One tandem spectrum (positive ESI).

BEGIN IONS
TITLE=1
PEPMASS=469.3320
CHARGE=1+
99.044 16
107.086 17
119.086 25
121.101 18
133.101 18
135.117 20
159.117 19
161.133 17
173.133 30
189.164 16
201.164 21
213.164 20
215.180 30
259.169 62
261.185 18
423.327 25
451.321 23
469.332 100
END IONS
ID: Level 3: related to the [M+H-H2O]+ ion of Asiatic Acid, CC1CCC2(C(=O)O)CCC3(C)C(=CCC4C5(C)CC(O)C(O)C(C)(CO)C5CCC43C)C2C1C, with -H2 (-2.0157 Da). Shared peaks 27, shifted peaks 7. That gives C30H45O4+. The formula is firmer than the structure. tR 335 s.
Peaks: m/z 469.332 C30H45O4+ precursor | m/z 451.321 C30H43O3+ | m/z 423.327 C29H43O2+ | m/z 261.185 C17H25O2+ | m/z 259.169 C17H23O2+ | m/z 215.180 C16H23+ | m/z 213.164 C16H21+ | m/z 201.164 C15H21+ | m/z 189.164 C14H21+ | m/z 173.133 C13H17+ | m/z 161.133 C12H17+ | m/z 159.117 C12H15+ | m/z 135.117 C10H15+ | m/z 133.101 C10H13+ | m/z 121.101 C9H13+ | m/z 119.086 C9H11+ | m/z 107.086 C8H11+

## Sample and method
Source: Quercus muehlenbergii
Mass spectrometer: Orbitrap Fusion
Setting: botanical garden, adult live plants
Material: leaf
Title: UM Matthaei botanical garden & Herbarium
